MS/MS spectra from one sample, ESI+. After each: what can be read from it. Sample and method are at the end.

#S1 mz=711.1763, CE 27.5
69.0344 = 49 "C4H5O+" / 81.0343 = 45 "C5H5O+" / 85.0291 = 107 "C4H5O2+" / 87.0083 = 35 / 97.0291 = 30 / 105.0188 = 31 / 109.0288 = 39 / 127.0392 = 67 "C6H7O3+" / 159.0289 = 28 / 301.0706 = 1000 "C16H13O6+" / 463.1233 = 207 "C22H23O11+"
Likely formula C31H34O19 ([M+H]+, ion C31H35O19+). Class: Flavonoids. (p = 0.98).
Structure candidates for C31H34O19 [M+H]+, most likely first: COc1cc(O)c2c(=O)c(OC3OC(COC(=O)CC(=O)O)C(O)C(O)C3O)c(-c3ccc(OC4OC(CO)C(O)C(O)C4O)cc3)oc2c1: 44% | not listed: 56%

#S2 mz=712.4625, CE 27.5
67.0552 = 264 "C5H7+" / 69.0707 = 192 "C5H9+" / 81.0706 = 292 "C6H9+" / 95.0861 = 424 "C7H11+" / 105.0704 = 243 "C8H9+" / 107.0860 = 347 "C8H11+" / 109.1016 = 1000 "C8H13+" / 119.0857 = 385 "C9H11+" / 121.1014 = 318 "C9H13+" / 133.1013 = 233 "C10H13+" / 135.1166 = 171 "C10H15+" / 145.1013 = 351 "C11H13+" / 147.1169 = 233 "C11H15+" / 157.1009 = 171 "C12H13+" / 159.1167 = 241 "C12H15+" / 161.1325 = 211 "C12H17+" / 171.1171 = 252 "C13H15+" / 173.1326 = 222 "C13H17+" / 237.1635 = 235 "C18H21+" / 401.3206 = 419 / 419.3307 = 798 / 437.3430 = 190 / 461.3381 = 203 / 479.3521 = 879 / 497.3638 = 626 / 581.3828 = 193 "C36H53O6+ loss of C2H13NO5" / 641.4035 = 172 / 659.4169 = 203 "C38H59O9+ loss of 2 H2O + NH3"
Likely formula C38H62O11 ([M+NH4]+, ion C38H66NO11+). (p = 0.99).

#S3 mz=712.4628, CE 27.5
67.0550 = 323 "C5H7+" / 69.0707 = 274 "C5H9+" / 81.0705 = 339 "C6H9+" / 93.0704 = 192 "C7H9+" / 95.0861 = 576 "C7H11+" / 107.0859 = 470 "C8H11+" / 109.1016 = 1000 "C8H13+" / 119.0856 = 420 "C9H11+" / 121.1014 = 348 "C9H13+" / 133.1012 = 298 "C10H13+" / 135.1168 = 283 "C10H15+" / 145.1012 = 437 "C11H13+" / 147.1167 = 226 "C11H15+" / 157.1009 = 233 "C12H13+" / 159.1167 = 253 "C12H15+" / 161.1326 = 228 "C12H17+" / 171.1161 = 269 / 173.1329 = 293 "C13H17+" / 185.1328 = 235 "C14H17+" / 187.1483 = 229 "C14H19+" / 237.1646 = 248 "C18H21+" / 401.3204 = 426 / 419.3311 = 947 / 461.3429 = 234 / 479.3531 = 966 / 497.3628 = 658 / 641.4069 = 254 "C38H57O8+ loss of H9NO3" / 659.4178 = 290 "C38H59O9+ loss of 2 H2O + NH3"
Likely formula C38H62O11 ([M+NH4]+, ion C38H66NO11+). (p = 0.99).

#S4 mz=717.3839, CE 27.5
67.0551 = 265 "C5H7+" / 69.0344 = 133 "C4H5O+" / 69.0707 = 216 "C5H9+" / 81.0342 = 135 "C5H5O+" / 81.0706 = 267 "C6H9+" / 85.0291 = 281 "C4H5O2+" / 93.0706 = 222 "C7H9+" / 95.0859 = 337 "C7H11+" / 105.0703 = 193 "C8H9+" / 107.0858 = 323 "C8H11+" / 109.0288 = 134 "C6H5O2+" / 109.1015 = 867 "C8H13+" / 119.0858 = 317 "C9H11+" / 121.1014 = 165 "C9H13+" / 127.0390 = 257 "C6H7O3+" / 133.1015 = 165 "C10H13+" / 145.1009 = 235 "C11H13+" / 171.1165 = 156 "C13H15+" / 173.1327 = 158 "C13H17+" / 183.1164 = 154 "C14H15+" / 185.1329 = 171 "C14H17+" / 187.1485 = 148 "C14H19+" / 415.2995 = 141 "C30H39O+" / 433.3109 = 526 "C30H41O2+" / 451.3206 = 1000 "C30H43O3+" / 469.3326 = 284 "C30H45O4+" / 699.3726 = 422 "C39H55O11+ loss of H2O" / 717.3776 = 164 "C39H57O12+ precursor"
Ion formula C39H57O12+; adduct and structure open. (p = 0.94).

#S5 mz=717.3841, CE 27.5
67.0551 = 225 "C5H7+" / 69.0343 = 126 "C4H5O+" / 69.0707 = 135 "C5H9+" / 81.0707 = 262 "C6H9+" / 85.0292 = 232 "C4H5O2+" / 93.0704 = 168 "C7H9+" / 95.0861 = 341 "C7H11+" / 105.0704 = 142 "C8H9+" / 107.0861 = 222 "C8H11+" / 109.0289 = 129 "C6H5O2+" / 109.1016 = 734 "C8H13+" / 119.0858 = 252 "C9H11+" / 121.1015 = 180 "C9H13+" / 127.0394 = 168 "C6H7O3+" / 133.1015 = 167 "C10H13+" / 145.1010 = 163 "C11H13+" / 147.1171 = 141 "C11H15+" / 157.1015 = 153 "C12H13+" / 159.1169 = 126 "C12H15+" / 171.1166 = 170 "C13H15+" / 173.1327 = 115 "C13H17+" / 185.1323 = 123 "C14H17+" / 187.1479 = 124 "C14H19+" / 433.3100 = 470 "C30H41O2+" / 451.3207 = 1000 "C30H43O3+" / 469.3310 = 270 "C30H45O4+" / 699.3738 = 463 "C39H55O11+ loss of H2O" / 717.3856 = 177 "C39H57O12+ precursor"
Ion formula C39H57O12+; adduct and structure open. (p = 0.94).

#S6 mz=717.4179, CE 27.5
109.1016 = 5 / 119.0858 = 5 / 201.0380 = 5 / 639.3909 = 34 "C38H55O8+ loss of H7NaO3" / 657.3987 = 137 "C36H58NaO9+ loss of C2H4O2" / 657.5045 = 5 / 717.4186 = 1000 "C38H62NaO11+ precursor"
Ion formula C38H62NaO11+; adduct and structure open. (p = 0.97).
Structure candidates for C38H62O11 [M+Na]+, most likely first: CC(=O)OC1CC2C3(C)CC(O)C(C4(C)CCC(C(C)(C)O)O4)C3(C)CCC23CC32CCC(OC3OC(CO)C(O)C(O)C3O)C(C)(C)C12: 20% | CC(=O)OC(C)(C)CCC(=O)C(C)C1C(O)CC2(C)C3CC=C4C(CC(OC5OC(CO)C(O)C(O)C5O)C(O)C4(C)C)C3(C)CCC12C: 9% | not listed: 71%

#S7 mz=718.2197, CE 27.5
97.0290 = 1000 "C5H5O2+" / 121.0287 = 429 "C7H5O2+" / 139.0389 = 32 / 193.0497 = 102 "C10H9O4+" / 217.0493 = 145 "C12H9O4+" / 223.0592 = 63 / 235.0600 = 48 "C12H11O5+" / 241.0705 = 37 / 259.0811 = 33 / 415.1227 = 72 / 547.1630 = 48
Likely formula C30H36O19 ([M+NH4]+, ion C30H40NO19+). Class: Organooxygen compounds. (p = 0.93).

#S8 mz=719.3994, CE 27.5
95.0860 = 109 "C7H11+" / 97.0652 = 63 "C6H9O+" / 105.0701 = 61 "C8H9+" / 107.0859 = 92 "C8H11+" / 109.1015 = 127 "C8H13+" / 119.0857 = 635 "C9H11+" / 121.1013 = 623 "C9H13+" / 125.0962 = 62 "C8H13O+" / 127.1117 = 93 "C8H15O+" / 133.1015 = 92 "C10H13+" / 135.1169 = 62 "C10H15+" / 143.1069 = 63 "C8H15O2+" / 145.1013 = 145 "C11H13+" / 147.1165 = 77 "C11H15+" / 157.1010 = 103 "C12H13+" / 159.1169 = 140 "C12H15+" / 161.1326 = 66 "C12H17+" / 171.1168 = 147 "C13H15+" / 173.1325 = 114 "C13H17+" / 183.1169 = 76 "C14H15+" / 185.1325 = 108 "C14H17+" / 187.1480 = 86 "C14H19+" / 197.1324 = 92 "C15H17+" / 199.1474 = 69 / 417.3161 = 74 "C30H41O+" / 435.3257 = 190 "C30H43O2+" / 453.3362 = 933 "C30H45O3+" / 471.3468 = 1000 "C30H47O4+"
Ion formula C39H59O12+; adduct and structure open. (p = 0.99).

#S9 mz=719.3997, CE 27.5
71.0499 = 116 "C4H7O+" / 81.0705 = 86 "C6H9+" / 95.0860 = 154 "C7H11+" / 107.0860 = 176 "C8H11+" / 109.1015 = 243 "C8H13+" / 119.0858 = 1000 "C9H11+" / 121.1014 = 314 "C9H13+" / 123.1170 = 115 "C9H15+" / 127.0393 = 81 "C6H7O3+" / 127.1118 = 304 "C8H15O+" / 133.1012 = 114 "C10H13+" / 135.1171 = 103 "C10H15+" / 145.1013 = 198 "C11H13+" / 147.1167 = 127 "C11H15+" / 157.1012 = 129 "C12H13+" / 159.1168 = 198 "C12H15+" / 171.1169 = 189 "C13H15+" / 173.1324 = 131 "C13H17+" / 183.1168 = 119 "C14H15+" / 185.1324 = 126 "C14H17+" / 187.1480 = 84 "C14H19+" / 197.1328 = 134 "C15H17+" / 199.1479 = 105 "C15H19+" / 417.3153 = 160 "C30H41O+" / 435.3256 = 480 "C30H43O2+" / 453.3365 = 931 "C30H45O3+" / 471.3472 = 865 "C30H47O4+" / 701.3917 = 151 "C39H57O11+ loss of H2O"
Ion formula C39H59O12+; adduct and structure open. (p = 0.99).

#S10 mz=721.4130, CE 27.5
67.0551 = 319 "C5H7+" / 69.0707 = 244 "C5H9+" / 81.0707 = 385 "C6H9+" / 85.0291 = 316 "C4H5O2+" / 93.0704 = 235 "C7H9+" / 95.0860 = 352 "C7H11+" / 105.0705 = 209 "C8H9+" / 107.0860 = 440 "C8H11+" / 109.0288 = 259 "C6H5O2+" / 109.1016 = 1000 "C8H13+" / 119.0856 = 277 "C9H11+" / 121.1015 = 263 "C9H13+" / 127.0391 = 229 "C6H7O3+" / 133.1015 = 231 "C10H13+" / 135.1169 = 187 "C10H15+" / 145.1012 = 226 "C11H13+" / 147.1168 = 203 "C11H15+" / 157.1011 = 190 "C12H13+" / 159.1171 = 225 "C12H15+" / 171.1167 = 189 "C13H15+" / 173.1327 = 196 "C13H17+" / 175.1482 = 264 "C13H19+" / 227.1793 = 185 "C17H23+" / 419.3304 = 605 "C30H43O+" / 420.3326 = 215 / 437.3412 = 759 "C30H45O2+" / 455.3519 = 243 "C30H47O3+" / 703.4055 = 238 "C39H59O11+ loss of H2O"
Likely formula C39H60O12 ([M+H]+, ion C39H61O12+). Class: Steroids and steroid derivatives. (p = 0.97).

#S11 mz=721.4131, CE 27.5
67.0552 = 275 "C5H7+" / 69.0707 = 264 "C5H9+" / 81.0707 = 376 "C6H9+" / 85.0290 = 204 "C4H5O2+" / 93.0704 = 252 "C7H9+" / 95.0860 = 600 "C7H11+" / 105.0704 = 279 "C8H9+" / 107.0860 = 448 "C8H11+" / 109.1016 = 872 "C8H13+" / 119.0857 = 452 "C9H11+" / 121.1015 = 436 "C9H13+" / 133.1012 = 361 "C10H13+" / 145.1011 = 358 "C11H13+" / 147.1172 = 241 "C11H15+" / 157.1012 = 231 "C12H13+" / 159.1166 = 313 "C12H15+" / 161.1322 = 248 "C12H17+" / 171.1168 = 257 "C13H15+" / 173.1327 = 273 "C13H17+" / 175.1480 = 200 "C13H19+" / 185.1328 = 214 "C14H17+" / 187.1480 = 201 "C14H19+" / 199.1481 = 227 "C15H19+" / 419.3311 = 718 "C30H43O+" / 420.3336 = 298 / 437.3409 = 1000 "C30H45O2+" / 438.3467 = 283 / 455.3516 = 766 "C30H47O3+"
Likely formula C39H60O12 ([M+H]+, ion C39H61O12+). Class: Steroids and steroid derivatives. (p = 0.96).

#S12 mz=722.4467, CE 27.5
67.0551 = 237 "C5H7+" / 69.0706 = 217 "C5H9+" / 81.0706 = 295 "C6H9+" / 85.0291 = 325 "C4H5O2+" / 93.0703 = 218 "C7H9+" / 95.0861 = 551 "C7H11+" / 105.0705 = 341 "C8H9+" / 107.0859 = 479 "C8H11+" / 109.0288 = 181 "C6H5O2+" / 109.1016 = 1000 "C8H13+" / 119.0857 = 484 "C9H11+" / 121.1016 = 419 "C9H13+" / 123.1172 = 216 "C9H15+" / 127.0392 = 284 "C6H7O3+" / 131.0856 = 187 "C10H11+" / 133.1017 = 308 "C10H13+" / 135.1168 = 255 "C10H15+" / 145.1010 = 301 "C11H13+" / 147.1167 = 226 "C11H15+" / 149.1327 = 183 "C11H17+" / 159.1167 = 182 "C12H15+" / 161.1328 = 330 "C12H17+" / 173.1320 = 249 "C13H17+" / 175.1482 = 270 "C13H19+" / 217.1582 = 181 "C15H21O+" / 403.3363 = 419 "C30H43+" / 421.3459 = 953 "C30H45O+" / 439.3568 = 206 "C30H47O2+"
Likely formula C39H60O11 ([M+NH4]+, ion C39H64NO11+). (p = 0.97).

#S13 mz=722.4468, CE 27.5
69.0707 = 142 "C5H9+" / 81.0706 = 259 "C6H9+" / 85.0291 = 222 "C4H5O2+" / 93.0704 = 144 "C7H9+" / 95.0860 = 384 "C7H11+" / 105.0702 = 168 "C8H9+" / 107.0860 = 230 "C8H11+" / 109.1015 = 431 "C8H13+" / 119.0858 = 275 "C9H11+" / 121.1013 = 241 "C9H13+" / 127.0392 = 177 "C6H7O3+" / 131.0856 = 160 "C10H11+" / 133.1012 = 177 "C10H13+" / 135.1169 = 152 "C10H15+" / 145.1010 = 245 "C11H13+" / 147.1172 = 184 "C11H15+" / 149.1327 = 128 "C11H17+" / 159.1170 = 192 "C12H15+" / 161.1326 = 219 "C12H17+" / 171.1164 = 169 "C13H15+" / 173.1323 = 242 "C13H17+" / 185.1327 = 135 "C14H17+" / 187.1485 = 148 "C14H19+" / 267.2106 = 351 "C20H27+" / 403.3354 = 461 "C30H43+" / 421.3467 = 1000 "C30H45O+" / 669.4002 = 275 "C39H57O9+ loss of 2 H2O + NH3" / 687.4088 = 391
Likely formula C39H60O11 ([M+NH4]+, ion C39H64NO11+). (p = 0.98).

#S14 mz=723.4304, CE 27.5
69.0707 = 166 "C5H9+" / 71.0499 = 198 "C4H7O+" / 81.0706 = 198 "C6H9+" / 85.0290 = 231 "C4H5O2+" / 95.0861 = 375 "C7H11+" / 107.0859 = 277 "C8H11+" / 109.1017 = 756 "C8H13+" / 119.0857 = 201 "C9H11+" / 121.1016 = 206 "C9H13+" / 123.1171 = 279 "C9H15+" / 127.0393 = 330 "C6H7O3+" / 127.1118 = 432 "C8H15O+" / 133.1014 = 174 "C10H13+" / 145.1013 = 249 "C11H13+" / 147.1176 = 295 "C11H15+" / 157.1009 = 175 "C12H13+" / 159.1169 = 322 "C12H15+" / 171.1166 = 266 "C13H15+" / 173.1319 = 336 "C13H17+" / 185.1326 = 334 "C14H17+" / 187.1480 = 236 "C14H19+" / 199.1483 = 189 "C15H19+" / 213.1640 = 169 "C16H21+" / 421.3463 = 1000 "C30H45O+" / 439.3576 = 912 "C30H47O2+" / 457.3680 = 386 "C30H49O3+" / 669.3973 = 181 / 687.4037 = 255
Likely formula C39H62O12 ([M+H]+, ion C39H63O12+). (p = 0.84).

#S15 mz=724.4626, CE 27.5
67.0552 = 160 "C5H7+" / 69.0707 = 339 "C5H9+" / 81.0706 = 393 "C6H9+" / 93.0704 = 215 "C7H9+" / 95.0861 = 480 "C7H11+" / 105.0702 = 336 "C8H9+" / 107.0859 = 459 "C8H11+" / 109.1015 = 844 "C8H13+" / 119.0857 = 355 "C9H11+" / 121.1014 = 338 "C9H13+" / 123.1171 = 242 "C9H15+" / 127.0389 = 176 "C6H7O3+" / 133.1010 = 325 "C10H13+" / 135.1168 = 187 "C10H15+" / 145.1014 = 323 "C11H13+" / 147.1168 = 360 "C11H15+" / 149.1324 = 254 "C11H17+" / 159.1173 = 268 "C12H15+" / 161.1323 = 336 "C12H17+" / 173.1330 = 190 "C13H17+" / 187.1487 = 238 "C14H19+" / 189.1632 = 176 "C14H21+" / 201.1636 = 358 "C15H21+" / 203.1795 = 200 "C15H23+" / 217.1948 = 174 "C16H25+" / 405.3510 = 586 "C30H45+" / 423.3613 = 1000 "C30H47O+" / 441.3725 = 460 "C30H49O2+"
Likely formula C39H62O11 ([M+NH4]+, ion C39H66NO11+). (p = 0.99).

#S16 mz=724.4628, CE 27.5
67.0551 = 336 "C5H7+" / 69.0343 = 431 "C4H5O+" / 69.0706 = 402 "C5H9+" / 81.0705 = 540 "C6H9+" / 85.0291 = 798 "C4H5O2+" / 95.0860 = 671 "C7H11+" / 97.0288 = 186 "C5H5O2+" / 105.0702 = 440 "C8H9+" / 107.0859 = 510 "C8H11+" / 109.1015 = 939 "C8H13+" / 119.0858 = 181 "C9H11+" / 121.1013 = 495 "C9H13+" / 127.0391 = 673 "C6H7O3+" / 133.1012 = 333 "C10H13+" / 135.1170 = 202 "C10H15+" / 145.0497 = 188 "C6H9O4+" / 145.1010 = 375 "C11H13+" / 147.1170 = 377 "C11H15+" / 159.1171 = 195 "C12H15+" / 161.1327 = 364 "C12H17+" / 175.1481 = 204 "C13H19+" / 185.1319 = 172 "C14H17+" / 187.1476 = 162 "C14H19+" / 201.1644 = 352 "C15H21+" / 203.1801 = 322 "C15H23+" / 405.3526 = 1000 "C30H45+" / 423.3633 = 912 "C30H47O+" / 671.4087 = 383
Likely formula C39H62O11 ([M+NH4]+, ion C39H66NO11+). (p = 0.97).

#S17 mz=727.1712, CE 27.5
69.0344 = 25 / 81.0344 = 30 / 85.0291 = 55 "C4H5O2+" / 109.0288 = 31 / 127.0390 = 36 / 317.0655 = 1000 "C16H13O7+" / 479.1186 = 331 "C22H23O12+"
Likely formula C31H34O20 ([M+H]+, ion C31H35O20+). Class: Flavonoids. (p = 0.98).

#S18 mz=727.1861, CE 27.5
97.0289 = 84 "C5H5O2+" / 119.0494 = 69 "C8H7O+" / 147.0441 = 533 "C9H7O2+" / 159.0803 = 22 / 243.0648 = 28 / 287.0548 = 1000 "C15H11O6+" / 342.1209 = 69 / 482.1922 = 44
Likely formula C35H34O17 ([M+H]+, ion C35H35O17+). Class: Flavonoids. (p = 0.96).

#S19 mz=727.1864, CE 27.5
93.0341 = 28 / 97.0290 = 282 "C5H5O2+" / 119.0494 = 36 / 147.0441 = 347 "C9H7O2+" / 149.0237 = 29 / 159.0806 = 123 "C11H11O+" / 167.0340 = 76 "C8H7O4+" / 169.0647 = 44 "C12H9O+" / 187.0754 = 64 "C12H11O2+" / 197.0599 = 49 "C13H9O2+" / 215.0703 = 48 "C13H11O3+" / 261.0757 = 176 "C14H13O5+" / 279.0862 = 26 / 287.0550 = 1000 "C15H11O6+"
Ion formula C35H35O17+; adduct and structure open. Class: Flavonoids. (p = 1.00).

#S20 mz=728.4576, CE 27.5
67.0550 = 584 "C5H7+" / 79.0550 = 253 "C6H7+" / 81.0706 = 384 "C6H9+" / 85.0291 = 358 "C4H5O2+" / 93.0703 = 294 "C7H9+" / 95.0861 = 422 "C7H11+" / 107.0859 = 1000 "C8H11+" / 109.1016 = 445 "C8H13+" / 119.0855 = 340 "C9H11+" / 121.1015 = 352 "C9H13+" / 133.1012 = 185 "C10H13+" / 145.1010 = 314 "C11H13+" / 147.1168 = 211 "C11H15+" / 149.1324 = 184 "C11H17+" / 157.1014 = 183 "C12H13+" / 159.1170 = 253 "C12H15+" / 161.1322 = 249 "C12H17+" / 171.1169 = 233 "C13H15+" / 187.1485 = 159 "C14H19+" / 237.1625 = 235 / 253.1947 = 175 "C19H25+" / 417.3146 = 874 / 435.3257 = 735 / 477.3378 = 431 / 495.3487 = 600 / 513.3557 = 193 / 657.4009 = 386 "C38H57O9+ loss of H9NO3" / 675.4128 = 231 "C38H59O10+ loss of 2 H2O + NH3"
Likely formula C38H62O12 ([M+NH4]+, ion C38H66NO12+). (p = 1.00).

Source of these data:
Organism listed for the study: Astragalus membranaceus
Mass spectrometer: Q Exactive
Project: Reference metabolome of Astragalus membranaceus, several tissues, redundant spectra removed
